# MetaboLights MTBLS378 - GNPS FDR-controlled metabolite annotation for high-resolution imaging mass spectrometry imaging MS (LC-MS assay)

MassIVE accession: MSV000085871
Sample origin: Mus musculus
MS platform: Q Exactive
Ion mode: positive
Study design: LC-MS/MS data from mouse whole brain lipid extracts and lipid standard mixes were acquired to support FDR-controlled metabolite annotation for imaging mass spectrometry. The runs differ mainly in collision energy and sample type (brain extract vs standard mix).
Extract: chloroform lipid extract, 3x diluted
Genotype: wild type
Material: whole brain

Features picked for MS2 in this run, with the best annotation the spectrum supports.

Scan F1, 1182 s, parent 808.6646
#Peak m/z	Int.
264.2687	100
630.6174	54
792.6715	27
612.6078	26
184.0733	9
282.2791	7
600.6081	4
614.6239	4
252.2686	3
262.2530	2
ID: hexosylceramide; HexCer 18:1;O2/24:2; C48H89NO8; [M+H]+.

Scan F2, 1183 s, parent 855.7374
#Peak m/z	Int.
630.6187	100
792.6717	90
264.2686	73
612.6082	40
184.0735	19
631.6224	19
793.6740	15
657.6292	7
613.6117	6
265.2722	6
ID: Ion C50H99N2O8+, likely [M+NH4]+ of C50H95NO8; structure open.

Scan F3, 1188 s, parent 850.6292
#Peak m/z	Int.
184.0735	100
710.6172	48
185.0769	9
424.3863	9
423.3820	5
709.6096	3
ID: Formula only (level 4): ion C49H89NO8P+; adduct uncertain.

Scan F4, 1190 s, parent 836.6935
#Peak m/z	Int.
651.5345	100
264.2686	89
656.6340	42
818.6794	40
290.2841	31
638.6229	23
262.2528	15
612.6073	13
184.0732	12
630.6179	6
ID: hexosylceramide; HexCer 44:3;O2; C50H93NO8; [M+H]+.

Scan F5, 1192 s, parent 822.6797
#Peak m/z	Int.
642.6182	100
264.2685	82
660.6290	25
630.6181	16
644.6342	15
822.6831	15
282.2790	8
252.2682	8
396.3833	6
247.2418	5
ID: HexCer 18:1;O2/25:2, C49H91NO8, [M+H]+; hexosylceramide by its class-specific fragments.

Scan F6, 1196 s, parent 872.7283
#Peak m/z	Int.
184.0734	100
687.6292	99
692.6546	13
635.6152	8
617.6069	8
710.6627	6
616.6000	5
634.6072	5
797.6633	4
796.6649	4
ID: Unassigned.

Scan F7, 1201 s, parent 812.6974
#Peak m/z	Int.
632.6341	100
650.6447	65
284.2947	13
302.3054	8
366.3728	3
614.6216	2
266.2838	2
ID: Ion C48H94NO8+, likely [M+H]+ of C48H93NO8; structure open. Likely class: Sphingolipids.

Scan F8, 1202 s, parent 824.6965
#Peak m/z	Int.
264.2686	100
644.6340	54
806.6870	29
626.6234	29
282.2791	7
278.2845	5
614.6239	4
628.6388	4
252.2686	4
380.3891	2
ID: Fragments are those of a hexosylceramide. Mass fits HexCer 18:1;O2/25:1, C49H93NO8, as [M+H]+.
